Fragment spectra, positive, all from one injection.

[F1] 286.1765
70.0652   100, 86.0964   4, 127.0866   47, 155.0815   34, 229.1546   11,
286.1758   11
Composition C13H24N3O4+; not identified further. RT = 203 s.
Fragment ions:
  70.0652 = C4H8N+
  86.0964 = C5H12N+
  127.0866 = C6H11N2O+
  155.0815 = C7H11N2O2+
  229.1546 = C11H21N2O3+ loss of C2H3NO
  286.1758 = precursor

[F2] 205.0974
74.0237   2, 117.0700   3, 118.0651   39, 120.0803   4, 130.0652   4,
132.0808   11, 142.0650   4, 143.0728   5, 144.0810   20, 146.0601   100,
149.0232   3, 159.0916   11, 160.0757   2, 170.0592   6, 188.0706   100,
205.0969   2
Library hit: Tryptophan; C11H12N2O2; [M+H]+; NC(Cc1c[nH]c2ccccc12)C(=O)O. Regioisomers cannot be ruled out by MS2. Belongs to Organoheterocyclic compounds / Indoles and derivatives. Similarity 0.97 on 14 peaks. RT = 177 s.
Fragment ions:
  74.0237 = C2H4NO2+
  117.0700 = C9H9+ loss of C2H4N2O2
  118.0651 = C8H8N+ (*c1c[nH]c2ccccc12)
  130.0652 = C9H8N+ indolylmethyl (quinolinium)
  132.0808 = C9H10N+ (*Cc1c[nH]c2ccccc12)
  142.0650 = C10H8N+ loss of CH5NO2
  144.0810 = C10H10N+ loss of CH3NO2
  146.0601 = C9H8NO+ loss of C2H5NO
  159.0916 = C10H11N2+ tryptophan immonium
  160.0757 = C10H10NO+ loss of CH3NO
  170.0592 = C11H8NO+ loss of H2O + NH3
  188.0706 = C11H10NO2+ loss of NH3
  205.0969 = precursor

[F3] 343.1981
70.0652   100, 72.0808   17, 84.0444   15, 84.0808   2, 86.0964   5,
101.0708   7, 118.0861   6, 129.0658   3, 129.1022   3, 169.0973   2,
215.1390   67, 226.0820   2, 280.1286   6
C15H27N4O5+; most likely C15H26N4O5 as [M+H]+. No structure assigned. RT = 187 s.
Fragment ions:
  70.0652 = C4H8N+
  72.0808 = C4H10N+
  84.0444 = C4H6NO+
  86.0964 = C5H12N+
  101.0708 = C4H9N2O+
  118.0861 = C5H12NO2+
  215.1390 = C10H19N2O3+
  280.1286 = C13H18N3O4+ loss of C2H9NO

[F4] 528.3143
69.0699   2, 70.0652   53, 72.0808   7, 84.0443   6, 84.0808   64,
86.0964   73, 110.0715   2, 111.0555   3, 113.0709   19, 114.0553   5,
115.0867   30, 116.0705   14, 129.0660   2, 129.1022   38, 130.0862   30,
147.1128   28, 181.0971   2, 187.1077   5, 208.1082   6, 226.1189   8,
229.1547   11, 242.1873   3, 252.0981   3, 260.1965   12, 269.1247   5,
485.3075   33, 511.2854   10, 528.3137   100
C23H42N7O7+; most likely C23H41N7O7 as [M+H]+. No structure assigned. Class: Polypeptides. RT = 183 s.
Fragment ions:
  70.0652 = C4H8N+
  72.0808 = C4H10N+
  84.0443 = C4H6NO+
  84.0808 = C5H10N+
  86.0964 = C5H12N+
  113.0709 = C5H9N2O+
  114.0553 = C5H8NO2+
  115.0867 = C5H11N2O+
  116.0705 = C5H10NO2+
  129.1022 = C6H13N2O+
  130.0862 = C6H12NO2+
  147.1128 = C6H15N2O2+
  187.1077 = C8H15N2O3+
  208.1082 = C10H14N3O2+
  226.1189 = C10H16N3O3+
  229.1547 = C11H21N2O3+
  260.1965 = C12H26N3O3+
  269.1247 = C11H17N4O4+
  485.3075 = C22H41N6O6+ loss of HNCO
  511.2854 = C23H39N6O7+ loss of NH3
  528.3137 = precursor

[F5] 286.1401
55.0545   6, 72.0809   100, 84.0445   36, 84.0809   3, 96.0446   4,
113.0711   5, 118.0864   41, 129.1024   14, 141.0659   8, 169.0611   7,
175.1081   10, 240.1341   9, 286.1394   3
C12H20N3O5+; most likely C12H19N3O5 as [M+H]+. No structure assigned. Class: Carboxylic acids and derivatives. RT = 189 s.
Possible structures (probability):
  CC(C)C(NC(=O)CNC(=O)C1CCC(=O)N1)C(=O)O as [M+H]+ (in silico): 0.19
  Glu-Gly-Val, CC(C)C(NC(=O)CNC(=O)C(N)CCC(=O)O)C(=O)O as [M+H-H2O]+: 0.05
  other: 0.76
Fragment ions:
  55.0545 = C4H7+
  72.0809 = C4H10N+
  84.0445 = C4H6NO+
  113.0711 = C5H9N2O+
  118.0864 = C5H12NO2+
  129.1024 = C6H13N2O+
  141.0659 = C6H9N2O2+
  169.0611 = C7H9N2O3+
  175.1081 = C7H15N2O3+
  240.1341 = C11H18N3O3+ loss of CH2O2
  286.1394 = precursor

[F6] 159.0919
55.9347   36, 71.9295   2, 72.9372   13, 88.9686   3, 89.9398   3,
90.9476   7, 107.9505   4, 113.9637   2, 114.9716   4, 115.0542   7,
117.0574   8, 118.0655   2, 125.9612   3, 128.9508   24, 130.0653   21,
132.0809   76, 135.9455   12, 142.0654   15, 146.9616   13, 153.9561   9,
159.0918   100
Composition C10H11N2+; not identified further. RT = 175 s.
Fragment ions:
  115.0542 = C9H7+ loss of CH4N2
  117.0574 = C8H7N+•
  130.0653 = C9H8N+ loss of CH3N
  132.0809 = C9H10N+ loss of HCN
  142.0654 = C10H8N+ loss of NH3
  159.0918 = precursor

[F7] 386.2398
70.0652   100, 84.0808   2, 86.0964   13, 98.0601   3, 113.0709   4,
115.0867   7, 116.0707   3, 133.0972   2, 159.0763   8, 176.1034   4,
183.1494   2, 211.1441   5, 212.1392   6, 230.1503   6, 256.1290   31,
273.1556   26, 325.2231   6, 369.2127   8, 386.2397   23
C17H32N5O5+; most likely C17H31N5O5 as [M+H]+. No structure assigned. Class: Polypeptides. RT = 175 s.
Possible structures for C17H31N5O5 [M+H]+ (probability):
  CCC(C)C(N)C(=O)N1CCCC1C(=O)NC(CCCNC(N)=O)C(=O)O (in silico): 0.22
  other: 0.78
Fragment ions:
  70.0652 = C4H8N+
  86.0964 = C5H12N+
  115.0867 = C5H11N2O+
  159.0763 = C6H11N2O3+
  176.1034 = C6H14N3O3+
  211.1441 = C11H19N2O2+
  212.1392 = C10H18N3O2+
  230.1503 = C10H20N3O3+
  256.1290 = C11H18N3O4+
  273.1556 = C11H21N4O4+
  325.2231 = C16H29N4O3+ loss of CH3NO2
  369.2127 = C17H29N4O5+ loss of NH3
  386.2397 = precursor

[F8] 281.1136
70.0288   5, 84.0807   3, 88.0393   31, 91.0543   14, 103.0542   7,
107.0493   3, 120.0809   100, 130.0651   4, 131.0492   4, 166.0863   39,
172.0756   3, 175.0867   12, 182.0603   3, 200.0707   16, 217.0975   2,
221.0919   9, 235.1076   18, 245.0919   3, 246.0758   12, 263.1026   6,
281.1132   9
Level 2: Asp-Phe | C13H16N2O5 | [M+H]+ | NC(CC(=O)O)C(O)=NC(Cc1ccccc1)C(=O)O A positional isomer or stereoisomer could give the same spectrum. Compound class: Carboxylic acids and derivatives. RT = 183 s.
Fragment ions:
  70.0288 = C3H4NO+
  88.0393 = C3H6NO2+
  91.0543 = C7H7+ benzyl/tropylium
  103.0542 = C8H7+
  107.0493 = C7H7O+
  120.0809 = C8H10N+ phenylalanine immonium
  130.0651 = C9H8N+
  131.0492 = C9H7O+
  166.0863 = C9H12NO2+
  172.0756 = C11H10NO+
  175.0867 = C10H11N2O+
  182.0603 = C12H8NO+ loss of CH9NO4
  200.0707 = C12H10NO2+ loss of CH7NO3
  217.0975 = C12H13N2O2+ loss of CH2O2 + H2O
  221.0919 = C11H13N2O3+ (*C(N)C(O)=NC(Cc1ccccc1)C(=O)O)
  235.1076 = C12H15N2O3+ loss of CH2O2
  245.0919 = C13H13N2O3+ loss of 2 H2O
  246.0758 = C13H12NO4+ loss of H2O + NH3
  263.1026 = C13H15N2O4+ loss of H2O
  281.1132 = precursor

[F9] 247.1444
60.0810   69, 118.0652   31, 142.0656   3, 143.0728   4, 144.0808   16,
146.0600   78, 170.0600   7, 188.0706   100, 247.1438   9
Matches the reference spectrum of Hypaphorine. Formula C14H18N2O2, ion [M+H]+, structure C[N+](C)(C)C(Cc1c[nH]c2ccccc12)C(=O)[O-]. A positional isomer or stereoisomer could give the same spectrum. Belongs to Organic acids and derivatives > Carboxylic acids and derivatives. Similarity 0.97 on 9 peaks. RT = 199 s.
Fragment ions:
  60.0810 = C3H10N+ protonated trimethylamine
  118.0652 = C8H8N+ (*c1c[nH]c2ccccc12)
  142.0656 = C10H8N+
  144.0808 = C10H10N+
  146.0600 = C9H8NO+
  170.0600 = C11H8NO+ loss of C3H11NO
  188.0706 = C11H10NO2+ loss of C3H9N
  247.1438 = precursor

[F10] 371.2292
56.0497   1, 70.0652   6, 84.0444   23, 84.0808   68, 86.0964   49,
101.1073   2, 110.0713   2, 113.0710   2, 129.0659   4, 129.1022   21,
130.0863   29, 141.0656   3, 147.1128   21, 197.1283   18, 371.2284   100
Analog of PyroGlu-Pro-Lys (NCCCCC(NC(=O)C1CCCN1C(=O)C1CCC(=O)N1)C(=O)O); mass difference +16.0313, +CH4. So [M+H]+ of C17H30N4O5. The link is tentative. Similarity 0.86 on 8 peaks. RT = 180 s.
Fragment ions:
  70.0652 = C4H8N+
  84.0444 = C4H6NO+
  84.0808 = C5H10N+
  86.0964 = C5H12N+
  101.1073 = C5H13N2+
  129.1022 = C6H13N2O+
  130.0863 = C6H12NO2+
  147.1128 = C6H15N2O2+
  197.1283 = C10H17N2O2+
  371.2284 = precursor

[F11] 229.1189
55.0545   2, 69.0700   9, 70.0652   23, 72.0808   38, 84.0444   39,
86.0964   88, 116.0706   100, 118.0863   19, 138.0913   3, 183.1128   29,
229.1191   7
Composition C10H17N2O4+; not identified further. Class: Carboxylic acids and derivatives. May be an in-source fragment. RT = 188 s.
Fragment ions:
  69.0700 = C5H9+
  70.0652 = C4H8N+
  72.0808 = C4H10N+
  84.0444 = C4H6NO+
  86.0964 = C5H12N+
  116.0706 = C5H10NO2+
  118.0863 = C5H12NO2+
  183.1128 = C9H15N2O2+ loss of CH2O2
  229.1191 = precursor

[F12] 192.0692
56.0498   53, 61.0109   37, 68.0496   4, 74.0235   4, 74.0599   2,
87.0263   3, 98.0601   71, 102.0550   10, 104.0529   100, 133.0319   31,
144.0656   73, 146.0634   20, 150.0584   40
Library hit: N-acetyl-dl-methionine; C7H13NO3S; [M+H]+; CSCCC(NC(C)=O)C(=O)O. The isomer CCCC(=O)NC(CS)C(=O)O fits about as well. (Organic acids and derivatives / Carboxylic acids and derivatives). RT = 194 s.
Fragment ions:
  56.0498 = C3H6N+
  61.0109 = C2H5S+
  68.0496 = C4H6N+
  74.0235 = C2H4NO2+
  74.0599 = C3H8NO+
  87.0263 = C4H7S+
  98.0601 = C5H8NO+ loss of C2H6O2S
  102.0550 = C4H8NO2+ loss of C3H6OS
  104.0529 = C4H10NS+ loss of C3H4O3
  133.0319 = C5H9O2S+ loss of C2H5NO
  144.0656 = C6H10NO3+ loss of CH4S
  146.0634 = C6H12NOS+ loss of CH2O2
  150.0584 = C5H12NO2S+ loss of C2H2O

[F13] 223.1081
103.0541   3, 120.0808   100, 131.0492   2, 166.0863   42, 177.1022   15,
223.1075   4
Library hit: Glycyl-L-phenylalanine; C11H14N2O3; [M+H]+; NCC(=O)NC(Cc1ccccc1)C(=O)O. Isomers are not excluded. (Carboxylic acids and derivatives). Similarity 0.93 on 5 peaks. RT = 180 s.
Fragment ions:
  103.0541 = C8H7+
  120.0808 = C8H10N+ phenylalanine immonium
  131.0492 = C9H7O+ loss of C2H8N2O2
  166.0863 = C9H12NO2+ (*NC(Cc1ccccc1)C(=O)O)
  177.1022 = C10H13N2O+ loss of CH2O2
  223.1075 = precursor

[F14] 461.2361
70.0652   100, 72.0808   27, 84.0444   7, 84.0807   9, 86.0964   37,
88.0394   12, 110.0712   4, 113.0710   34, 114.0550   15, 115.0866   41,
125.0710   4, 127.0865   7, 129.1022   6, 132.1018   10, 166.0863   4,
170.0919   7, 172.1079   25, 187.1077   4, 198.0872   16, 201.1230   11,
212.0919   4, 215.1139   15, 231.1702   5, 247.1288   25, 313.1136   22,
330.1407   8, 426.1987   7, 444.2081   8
C18H33N6O8+; most likely C18H32N6O8 as [M+H]+. No structure assigned. Class: Carboxylic acids and derivatives. RT = 183 s.
Fragment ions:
  70.0652 = C4H8N+
  72.0808 = C4H10N+
  84.0444 = C4H6NO+
  84.0807 = C5H10N+
  86.0964 = C5H12N+
  88.0394 = C3H6NO2+
  113.0710 = C5H9N2O+
  114.0550 = C5H8NO2+
  115.0866 = C5H11N2O+
  125.0710 = C6H9N2O+
  127.0865 = C6H11N2O+
  129.1022 = C6H13N2O+
  132.1018 = C6H14NO2+
  166.0863 = C9H12NO2+
  170.0919 = C7H12N3O2+
  172.1079 = C7H14N3O2+
  198.0872 = C8H12N3O3+
  201.1230 = C9H17N2O3+
  215.1139 = C8H15N4O3+
  231.1702 = C11H23N2O3+
  247.1288 = C10H19N2O5+
  313.1136 = C12H17N4O6+
  330.1407 = C12H20N5O6+
  426.1987 = C18H28N5O7+ loss of H2O + NH3
  444.2081 = C18H30N5O8+ loss of NH3

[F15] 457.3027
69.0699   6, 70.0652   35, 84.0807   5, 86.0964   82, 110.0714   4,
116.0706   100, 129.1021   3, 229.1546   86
Composition C22H41N4O6+; not identified further. Class: Carboxylic acids and derivatives. RT = 185 s.
Fragment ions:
  69.0699 = C5H9+
  70.0652 = C4H8N+
  84.0807 = C5H10N+
  86.0964 = C5H12N+
  110.0714 = C5H8N3+
  116.0706 = C5H10NO2+
  229.1546 = C11H21N2O3+

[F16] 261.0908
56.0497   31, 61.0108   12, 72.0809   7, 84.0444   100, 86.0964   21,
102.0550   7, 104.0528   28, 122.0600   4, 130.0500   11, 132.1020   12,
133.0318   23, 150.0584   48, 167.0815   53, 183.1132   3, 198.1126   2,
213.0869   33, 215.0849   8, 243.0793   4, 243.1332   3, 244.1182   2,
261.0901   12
Level 3: C10H16N2O4S | [M+H]+ | PyroGlu-Met or isomer | CSCCC(NC(=O)C1CCC(=O)N1)C(=O)O. Compound class: Organic acids and derivatives / Carboxylic acids and derivatives. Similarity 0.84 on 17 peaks. RT = 191 s.
Fragment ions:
  84.0444 = C4H6NO+
  86.0964 = C5H12N+
  102.0550 = C4H8NO2+
  104.0528 = C4H10NS+
  122.0600 = C7H8NO+
  130.0500 = C5H8NO3+
  132.1020 = C6H14NO2+
  133.0318 = C5H9O2S+
  150.0584 = C5H12NO2S+
  167.0815 = C8H11N2O2+ loss of C2H6O2S
  198.1126 = C10H16NO3+ loss of HNOS
  213.0869 = C9H13N2O4+ loss of CH4S
  215.0849 = C9H15N2O2S+ loss of CH2O2
  243.0793 = C10H15N2O3S+ loss of H2O
  261.0901 = precursor

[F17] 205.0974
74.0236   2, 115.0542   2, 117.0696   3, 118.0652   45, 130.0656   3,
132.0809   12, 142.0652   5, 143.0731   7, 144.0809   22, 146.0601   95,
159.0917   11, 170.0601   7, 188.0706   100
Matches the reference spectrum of Tryptophan. Formula C11H12N2O2, ion [M+H]+, structure NC(Cc1c[nH]c2ccccc12)C(=O)O. (Indoles and derivatives). RT = 174 s.
Fragment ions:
  74.0236 = C2H4NO2+
  115.0542 = C9H7+ loss of C2H6N2O2
  117.0696 = C9H9+ loss of C2H4N2O2
  118.0652 = C8H8N+ (*c1c[nH]c2ccccc12)
  130.0656 = C9H8N+ indolylmethyl (quinolinium)
  132.0809 = C9H10N+ (*Cc1c[nH]c2ccccc12)
  142.0652 = C10H8N+ loss of CH5NO2
  144.0809 = C10H10N+ loss of CH3NO2
  146.0601 = C9H8NO+ loss of C2H5NO
  159.0917 = C10H11N2+ tryptophan immonium
  170.0601 = C11H8NO+ loss of H2O + NH3
  188.0706 = C11H10NO2+ loss of NH3

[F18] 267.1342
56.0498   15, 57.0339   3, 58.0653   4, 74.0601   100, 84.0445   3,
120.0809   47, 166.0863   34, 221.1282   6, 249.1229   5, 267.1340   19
Neutral formula C13H18N2O4 ([M+H]+); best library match H-Thr-Phe-OH, SMILES CC(O)C(N)C(=O)NC(Cc1ccccc1)C(=O)O. Isomers are not excluded. Class: Organic acids and derivatives / Carboxylic acids and derivatives. RT = 183 s.
Fragment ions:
  56.0498 = C3H6N+
  57.0339 = C3H5O+
  58.0653 = C3H8N+
  74.0601 = C3H8NO+
  84.0445 = C4H6NO+
  120.0809 = C8H10N+ phenylalanine immonium
  166.0863 = C9H12NO2+ (*NC(Cc1ccccc1)C(=O)O)
  221.1282 = C12H17N2O2+ loss of CH2O2
  249.1229 = C13H17N2O3+ loss of H2O
  267.1340 = precursor

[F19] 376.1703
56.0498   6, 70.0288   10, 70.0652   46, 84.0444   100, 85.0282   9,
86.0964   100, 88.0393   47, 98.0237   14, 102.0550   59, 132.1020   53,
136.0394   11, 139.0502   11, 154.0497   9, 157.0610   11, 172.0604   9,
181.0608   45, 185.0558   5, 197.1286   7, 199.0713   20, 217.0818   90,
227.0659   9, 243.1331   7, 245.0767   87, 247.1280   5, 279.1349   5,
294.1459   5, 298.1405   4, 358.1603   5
C15H26N3O8+; most likely C15H25N3O8 as [M+H]+. No structure assigned. Class: Polypeptides. RT = 188 s.
Possible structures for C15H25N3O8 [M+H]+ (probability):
  Asp-Glu-Leu, CC(C)CC(NC(=O)C(CCC(=O)O)NC(=O)C(N)CC(=O)O)C(=O)O: 0.10
  Asp-Glu-Ile, CCC(C)C(NC(=O)C(CCC(=O)O)NC(=O)C(N)CC(=O)O)C(=O)O: 0.07
  Glu-Asp-Ile, CCC(C)C(NC(=O)C(CC(=O)O)NC(=O)C(N)CCC(=O)O)C(=O)O: 0.04
  other: 0.79
Fragment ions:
  56.0498 = C3H6N+
  70.0288 = C3H4NO+
  70.0652 = C4H8N+
  84.0444 = C4H6NO+
  85.0282 = C4H5O2+
  86.0964 = C5H12N+
  88.0393 = C3H6NO2+
  98.0237 = C4H4NO2+
  102.0550 = C4H8NO2+
  132.1020 = C6H14NO2+
  136.0394 = C7H6NO2+
  139.0502 = C6H7N2O2+
  154.0497 = C7H8NO3+
  157.0610 = C6H9N2O3+
  172.0604 = C7H10NO4+
  181.0608 = C8H9N2O3+
  185.0558 = C7H9N2O4+
  197.1286 = C10H17N2O2+
  199.0713 = C8H11N2O4+
  217.0818 = C8H13N2O5+
  227.0659 = C9H11N2O5+
  243.1331 = C11H19N2O4+
  245.0767 = C9H13N2O6+
  247.1280 = C10H19N2O5+
  279.1349 = C14H19N2O4+ loss of CH7NO4
  294.1459 = C14H20N3O4+ loss of CH6O4
  298.1405 = C13H20N3O5+ loss of C2H6O3
  358.1603 = C15H24N3O7+ loss of H2O

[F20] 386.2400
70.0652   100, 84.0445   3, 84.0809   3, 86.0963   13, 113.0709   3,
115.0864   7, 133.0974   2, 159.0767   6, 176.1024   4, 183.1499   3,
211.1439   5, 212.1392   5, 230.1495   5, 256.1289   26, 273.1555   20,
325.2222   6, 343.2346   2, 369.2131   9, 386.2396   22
C17H32N5O5+; most likely C17H31N5O5 as [M+H]+. No structure assigned. Class: Polypeptides. RT = 179 s.
Possible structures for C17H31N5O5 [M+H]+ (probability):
  CCC(C)C(N)C(=O)N1CCCC1C(=O)NC(CCCNC(N)=O)C(=O)O (in silico): 0.22
  other: 0.78
Fragment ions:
  70.0652 = C4H8N+
  86.0963 = C5H12N+
  115.0864 = C5H11N2O+
  159.0767 = C6H11N2O3+
  176.1024 = C6H14N3O3+
  211.1439 = C11H19N2O2+
  212.1392 = C10H18N3O2+
  230.1495 = C10H20N3O3+
  256.1289 = C11H18N3O4+
  273.1555 = C11H21N4O4+
  325.2222 = C16H29N4O3+ loss of CH3NO2
  369.2131 = C17H29N4O5+ loss of NH3
  386.2396 = precursor

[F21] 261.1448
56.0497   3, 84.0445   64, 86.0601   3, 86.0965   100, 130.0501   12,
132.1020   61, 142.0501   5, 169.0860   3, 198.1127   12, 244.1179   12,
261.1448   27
[M+H]+, C11H20N2O5, CC(C)CC(N=C(O)CCC(N)C(=O)O)C(=O)O, gamma-Glutamylleucine [level 2] A positional isomer or stereoisomer could give the same spectrum. Belongs to Organic acids and derivatives / Carboxylic acids and derivatives. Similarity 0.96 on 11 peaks. RT = 195 s.
Fragment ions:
  56.0497 = C3H6N+
  84.0445 = C4H6NO+
  86.0601 = C4H8NO+
  86.0965 = C5H12N+
  130.0501 = C5H8NO3+
  132.1020 = C6H14NO2+
  142.0501 = C6H8NO3+
  169.0860 = C9H13O3+ loss of C2H8N2O2
  198.1127 = C10H16NO3+ loss of CH5NO2
  244.1179 = C11H18NO5+ loss of NH3
  261.1448 = precursor

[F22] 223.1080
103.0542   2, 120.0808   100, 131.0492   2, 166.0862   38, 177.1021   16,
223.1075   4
C11H14N2O3, seen as [M+H]+. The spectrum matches Glycyl-L-phenylalanine, NCC(=O)NC(Cc1ccccc1)C(=O)O (MSI level 2). Isomers are not excluded. (Organic acids and derivatives > Carboxylic acids and derivatives). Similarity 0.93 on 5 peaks. RT = 177 s.
Fragment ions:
  103.0542 = C8H7+
  120.0808 = C8H10N+ phenylalanine immonium
  131.0492 = C9H7O+ loss of C2H8N2O2
  166.0862 = C9H12NO2+ (*NC(Cc1ccccc1)C(=O)O)
  177.1021 = C10H13N2O+ loss of CH2O2
  223.1075 = precursor

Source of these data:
Sample origin: Homo sapiens
Acquired on: Q Exactive
Treatment: before Trikafta
Clinical group: cystic fibrosis
Project: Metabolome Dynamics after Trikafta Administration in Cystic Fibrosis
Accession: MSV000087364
